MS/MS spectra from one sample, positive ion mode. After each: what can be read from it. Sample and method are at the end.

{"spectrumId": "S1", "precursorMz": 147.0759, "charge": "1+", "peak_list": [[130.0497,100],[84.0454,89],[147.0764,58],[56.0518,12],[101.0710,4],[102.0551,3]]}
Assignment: Glutamine, NC(=O)CCC(N)C(=O)O; C5H10N2O3, [M+H]+. No standard was run. RT 0.4 min.
Candidates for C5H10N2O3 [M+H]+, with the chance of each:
  Glutamine, NC(=O)CCC(N)C(=O)O, p=91%
  none of these, p=9%
Peak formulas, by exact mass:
  147.0764 precursor
  130.0497 C5H8NO3+
  84.0454 C4H6NO+

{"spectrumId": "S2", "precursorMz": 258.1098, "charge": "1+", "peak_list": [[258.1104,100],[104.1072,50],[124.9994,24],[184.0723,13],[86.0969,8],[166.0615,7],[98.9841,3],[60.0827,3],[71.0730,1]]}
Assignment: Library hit: Glycero-3-phosphocholine; C8H20NO6P; [M+H]+; OCC(O)COP(=O)([O-])OCC[N+](C)(C)C. Stereochemistry is not determined. RT 0.4 min.
Peak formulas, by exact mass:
  258.1104 precursor
  184.0723 C5H15NO4P+ phosphocholine head group
  166.0615 C5H13NO3P+
  124.9994 C2H6O4P+
  104.1072 C5H14NO+ choline
  98.9841 H4O4P+
  86.0969 C5H12N+

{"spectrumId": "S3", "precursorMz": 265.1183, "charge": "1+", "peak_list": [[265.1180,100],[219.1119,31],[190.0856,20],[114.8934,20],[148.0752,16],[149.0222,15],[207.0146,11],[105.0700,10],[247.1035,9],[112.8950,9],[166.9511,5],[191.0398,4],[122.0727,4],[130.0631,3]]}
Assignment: Likely formula C13H16N2O4 ([M+H]+, ion C13H17N2O4+). Likely class: Carboxylic acids and derivatives. RT 0.4 min.
Candidates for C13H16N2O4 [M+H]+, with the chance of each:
  O=C(O)CNC(=O)CC(=O)NCCc1ccccc1 (in silico), p=22%
  none of these, p=78%
Peak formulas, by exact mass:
  265.1180 precursor
  219.1119 C12H15N2O2+
  190.0856 C11H12NO2+
  149.0222 C8H5O3+
  148.0752 C9H10NO+
  122.0727 C8H10O+•
  105.0700 C8H9+

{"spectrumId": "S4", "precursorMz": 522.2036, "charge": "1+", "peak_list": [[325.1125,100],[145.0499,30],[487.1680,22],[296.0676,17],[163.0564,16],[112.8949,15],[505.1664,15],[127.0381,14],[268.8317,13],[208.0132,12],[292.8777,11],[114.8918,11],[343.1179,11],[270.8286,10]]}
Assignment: Composition C18H36NO16+; not identified further. RT 0.4 min.
Peak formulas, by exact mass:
  487.1680 C18H31O15+
  325.1125 C12H21O10+
  145.0499 C6H9O4+
  127.0381 C6H7O3+

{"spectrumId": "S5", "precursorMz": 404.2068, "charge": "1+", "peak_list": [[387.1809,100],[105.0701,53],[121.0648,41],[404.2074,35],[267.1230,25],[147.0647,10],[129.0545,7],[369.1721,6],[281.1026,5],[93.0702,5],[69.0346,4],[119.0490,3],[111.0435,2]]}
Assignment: Likely formula C22H26O6 ([M+NH4]+, ion C22H30NO6+). RT 0.5 min.
Candidates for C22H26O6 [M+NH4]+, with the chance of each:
  Cc1ccc(C2OC3COC(c4ccc(C)cc4)OC3C(C(O)CO)O2)cc1, p=47%
  Cc1cccc(C2OC3COC(c4cccc(C)c4)OC3C(C(O)CO)O2)c1, p=6%
  Cc1ccccc1C1OC2COC(c3ccccc3C)OC2C(C(O)CO)O1, p=5%
  Cc1ccc(C2OCC(C3OC(c4ccc(C)cc4)OC3C(O)CO)O2)cc1, p=4%
  none of these, p=38%
Peak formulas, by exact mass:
  404.2074 precursor
  387.1809 C22H27O6+
  281.1026 C14H17O6+
  267.1230 C14H19O5+
  147.0647 C6H11O4+
  129.0545 C6H9O3+
  121.0648 C8H9O+
  105.0701 C8H9+
  93.0702 C7H9+

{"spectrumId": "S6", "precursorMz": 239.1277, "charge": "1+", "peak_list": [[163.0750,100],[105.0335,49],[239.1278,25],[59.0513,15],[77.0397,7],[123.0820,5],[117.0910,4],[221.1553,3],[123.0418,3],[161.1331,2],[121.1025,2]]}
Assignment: Likely formula C13H18O4 ([M+H]+, ion C13H19O4+). RT 0.5 min.
Candidates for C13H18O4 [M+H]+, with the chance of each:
  1-(2-hydroxypropoxy)propan-2-yl benzoate, CC(O)COCC(C)OC(=O)c1ccccc1, p=30%
  3-(3-hydroxypropoxy)propyl benzoate, O=C(OCCCOCCCO)c1ccccc1, p=12%
  2-(2-hydroxypropoxy)propyl benzoate, CC(O)COC(C)COC(=O)c1ccccc1, p=6%
  1-(1-hydroxypropan-2-yloxy)propan-2-yl benzoate, CC(CO)OCC(C)OC(=O)c1ccccc1, p=6%
  2-(1-hydroxypropan-2-yloxy)propyl benzoate, CC(CO)OC(C)COC(=O)c1ccccc1, p=3%
  none of these, p=43%
Peak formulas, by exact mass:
  239.1278 precursor
  163.0750 C10H11O2+
  117.0910 C6H13O2+
  105.0335 C7H5O+

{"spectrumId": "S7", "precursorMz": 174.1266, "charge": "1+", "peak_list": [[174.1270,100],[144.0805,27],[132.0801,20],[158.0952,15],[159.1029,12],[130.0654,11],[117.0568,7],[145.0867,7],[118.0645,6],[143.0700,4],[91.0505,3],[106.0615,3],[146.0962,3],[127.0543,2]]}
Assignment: Composition C12H16N+; not identified further. RT 0.7 min.
Candidates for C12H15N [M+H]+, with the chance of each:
  2,2,4-Trimethyl-1,2-dihydroquinoline, CC1=CC(C)(C)Nc2ccccc21, p=19%
  2-ethyl-3-methyl-3,4-dihydroquinoline, CCC1=Nc2ccccc2CC1C, p=4%
  4-ethyl-2-methyl-1,2-dihydroquinoline, CCC1=CC(C)Nc2ccccc21, p=3%
  none of these, p=74%
Peak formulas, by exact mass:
  174.1270 precursor
  159.1029 C11H13N+•
  158.0952 C11H12N+
  146.0962 C10H12N+
  144.0805 C10H10N+
  132.0801 C9H10N+
  130.0654 C9H8N+
  118.0645 C8H8N+
  117.0568 C8H7N+•

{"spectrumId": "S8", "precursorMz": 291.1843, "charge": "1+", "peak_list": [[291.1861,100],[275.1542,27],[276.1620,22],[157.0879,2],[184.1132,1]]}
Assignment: Likely formula C20H22N2 ([M+H]+, ion C20H23N2+). RT 0.7 min.
Peak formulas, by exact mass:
  291.1861 precursor
  276.1620 C19H20N2+•
  275.1542 C19H19N2+

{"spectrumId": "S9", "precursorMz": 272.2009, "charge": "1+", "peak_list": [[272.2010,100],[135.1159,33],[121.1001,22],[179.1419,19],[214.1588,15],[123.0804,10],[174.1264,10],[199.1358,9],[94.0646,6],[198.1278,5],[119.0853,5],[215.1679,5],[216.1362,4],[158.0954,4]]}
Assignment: Composition C18H26NO+; not identified further. RT 0.8 min.
Peak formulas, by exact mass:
  272.2010 precursor
  215.1679 C15H21N+•
  214.1588 C15H20N+
  199.1358 C14H17N+•
  198.1278 C14H16N+
  179.1419 C12H19O+
  174.1264 C12H16N+
  158.0954 C11H12N+
  135.1159 C10H15+
  123.0804 C8H11O+
  121.1001 C9H13+
  119.0853 C9H11+
  94.0646 C6H8N+

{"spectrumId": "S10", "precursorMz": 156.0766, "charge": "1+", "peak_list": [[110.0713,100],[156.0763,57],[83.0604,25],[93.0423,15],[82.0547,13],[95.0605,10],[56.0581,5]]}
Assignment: histidine, C6H9N3O2, [M+H]+, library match (level 2). SMILES NC(Cc1cnc[nH]1)C(=O)O. RT 0.9 min.
Peak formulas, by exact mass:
  156.0763 precursor
  110.0713 C5H8N3+ histidine immonium
  95.0605 C5H7N2+
  83.0604 C4H7N2+

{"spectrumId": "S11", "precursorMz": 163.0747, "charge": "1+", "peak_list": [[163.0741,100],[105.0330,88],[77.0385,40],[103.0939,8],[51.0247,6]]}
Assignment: Composition C10H11O2+; not identified further. RT 0.9 min.
Candidates, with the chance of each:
  Allyl benzoate, C=CCOC(=O)c1ccccc1 as [M+H]+, p=32%
  Benzoylacetone, CC(=O)CC(=O)c1ccccc1 as [M+H]+, p=7%
  cyclopropyl benzoate, O=C(OC1CC1)c1ccccc1 as [M+H]+, p=4%
  3-hydroxypropyl benzoate, O=C(OCCCO)c1ccccc1 as [M+H-H2O]+, p=3%
  2-hydroxypropyl benzoate, CC(O)COC(=O)c1ccccc1 as [M+H-H2O]+, p=3%
  none of these, p=51%
Peak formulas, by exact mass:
  163.0741 precursor
  105.0330 C7H5O+
  77.0385 C6H5+

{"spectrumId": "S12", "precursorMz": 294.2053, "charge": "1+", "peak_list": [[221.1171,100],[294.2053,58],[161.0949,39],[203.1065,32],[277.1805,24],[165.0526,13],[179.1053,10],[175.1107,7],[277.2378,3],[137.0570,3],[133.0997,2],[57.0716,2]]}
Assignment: Composition C17H28NO3+; not identified further. RT 1.0 min.
Peak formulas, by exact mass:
  294.2053 precursor
  277.1805 C17H25O3+
  221.1171 C13H17O3+
  179.1053 C11H15O2+
  175.1107 C12H15O+
  161.0949 C11H13O+

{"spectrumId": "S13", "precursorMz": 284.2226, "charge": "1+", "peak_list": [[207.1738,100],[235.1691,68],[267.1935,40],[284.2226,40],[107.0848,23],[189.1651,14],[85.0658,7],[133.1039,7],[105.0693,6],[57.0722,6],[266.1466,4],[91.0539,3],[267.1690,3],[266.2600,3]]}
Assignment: Composition C16H30NO3+; not identified further. Likely class: Prenol lipids. RT 1.1 min.
Peak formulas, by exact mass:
  284.2226 precursor
  267.1935 C16H27O3+
  235.1691 C15H23O2+
  207.1738 C14H23O+
  107.0848 C8H11+
  105.0693 C8H9+
  85.0658 C5H9O+

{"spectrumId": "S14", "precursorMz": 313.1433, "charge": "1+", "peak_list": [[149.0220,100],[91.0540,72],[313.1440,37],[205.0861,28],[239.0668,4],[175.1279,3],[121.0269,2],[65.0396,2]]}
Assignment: Composition C19H21O4+; not identified further. RT 1.1 min.
Peak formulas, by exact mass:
  313.1440 precursor
  205.0861 C12H13O3+
  149.0220 C8H5O3+
  91.0540 C7H7+

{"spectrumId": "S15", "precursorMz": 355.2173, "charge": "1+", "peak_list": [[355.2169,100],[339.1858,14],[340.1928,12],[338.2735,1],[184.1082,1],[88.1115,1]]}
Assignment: Composition C25H27N2+; not identified further. RT 1.1 min.
Peak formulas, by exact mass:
  355.2169 precursor
  340.1928 C24H24N2+•
  339.1858 C24H23N2+
  88.1115 C5H14N+

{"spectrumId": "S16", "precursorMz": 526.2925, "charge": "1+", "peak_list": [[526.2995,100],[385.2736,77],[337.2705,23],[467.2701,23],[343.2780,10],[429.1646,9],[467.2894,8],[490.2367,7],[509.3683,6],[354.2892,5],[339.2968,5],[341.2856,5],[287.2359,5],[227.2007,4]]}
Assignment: Lipid: LPE 22:6 (C27H44NO7P, [M+H]+). RT 1.3 min.
Peak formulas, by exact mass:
  467.2894 C26H44O5P+
  385.2736 C25H37O3+
  341.2856 C24H37O+
  287.2359 C20H31O+
  227.2007 C14H27O2+

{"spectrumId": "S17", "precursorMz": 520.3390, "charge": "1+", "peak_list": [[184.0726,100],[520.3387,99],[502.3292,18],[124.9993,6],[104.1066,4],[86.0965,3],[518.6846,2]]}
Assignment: Lipid: LPC 18:2 (C26H50NO7P, [M+H]+). RT 1.4 min.
Peak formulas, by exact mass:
  520.3387 precursor
  502.3292 C26H49NO6P+
  184.0726 C5H15NO4P+
  124.9993 C2H6O4P+

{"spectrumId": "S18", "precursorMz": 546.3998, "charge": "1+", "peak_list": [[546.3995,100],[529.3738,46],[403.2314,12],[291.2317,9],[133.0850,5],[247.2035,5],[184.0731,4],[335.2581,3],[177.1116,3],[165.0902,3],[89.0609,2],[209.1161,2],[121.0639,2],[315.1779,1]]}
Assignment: Likely formula C29H52O8 ([M+NH4]+, ion C29H56NO8+). Likely class: Benzene and substituted derivatives. RT 1.4 min.
Candidates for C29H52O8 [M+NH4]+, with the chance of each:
  CCCCCCC(C)(C)c1ccc(OCCOCCOCCOCCOCCOCCOCCO)cc1, p=29%
  CCCCCCCCCc1ccc(OCCOCCOCCOCCOCCOCCOCCO)cc1, p=15%
  CCC(C)CCC(CC)c1ccc(OCCOCCOCCOCCOCCOCCOCCO)cc1, p=5%
  CC(C)CCCCCCc1ccc(OCCOCCOCCOCCOCCOCCOCCO)cc1, p=4%
  none of these, p=47%
Peak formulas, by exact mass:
  546.3995 precursor
  529.3738 C29H53O8+
  403.2314 C20H35O8+
  291.2317 C19H31O2+
  247.2035 C17H27O+
  209.1161 C12H17O3+
  165.0902 C10H13O2+

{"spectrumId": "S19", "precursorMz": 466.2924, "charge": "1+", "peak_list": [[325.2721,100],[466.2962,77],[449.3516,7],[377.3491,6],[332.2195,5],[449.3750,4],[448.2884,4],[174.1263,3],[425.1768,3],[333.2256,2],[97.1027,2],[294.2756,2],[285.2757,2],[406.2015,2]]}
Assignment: Lipid: LPE 17:1 (C22H44NO7P, [M+H]+). RT 1.5 min.
Peak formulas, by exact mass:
  466.2962 precursor
  332.2195 C20H30NO3+
  325.2721 C20H37O3+

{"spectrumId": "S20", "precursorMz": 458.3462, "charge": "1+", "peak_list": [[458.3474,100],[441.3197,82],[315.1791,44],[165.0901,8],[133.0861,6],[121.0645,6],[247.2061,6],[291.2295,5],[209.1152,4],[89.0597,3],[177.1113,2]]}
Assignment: Likely formula C25H44O6 ([M+NH4]+, ion C25H48NO6+). RT 1.5 min.
Candidates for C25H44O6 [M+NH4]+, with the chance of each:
  CCCCCCC(C)(C)c1ccc(OCCOCCOCCOCCOCCO)cc1, p=50%
  CCCCCCCCCc1ccc(OCCOCCOCCOCCOCCO)cc1, p=6%
  CCC(C)CCC(CC)c1ccc(OCCOCCOCCOCCOCCO)cc1, p=4%
  CCCCCC(C)(CC)c1ccc(OCCOCCOCCOCCOCCO)cc1, p=4%
  none of these, p=36%
Peak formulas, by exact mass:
  458.3474 precursor
  441.3197 C25H45O6+
  315.1791 C16H27O6+
  247.2061 C17H27O+
  165.0901 C10H13O2+
  121.0645 C8H9O+

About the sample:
Organism or sample type: Aedes albopictus
Sample metadata: time: 11 days post-oviposition; material: eggs; method: QTOF positive mode; treatment: long day photoperiod (16h light:8h dark), non-diapause
Project: Metabolomics Workbench ST000722 - GNPS - Metabolomics of Diapause in Aedes albopictus
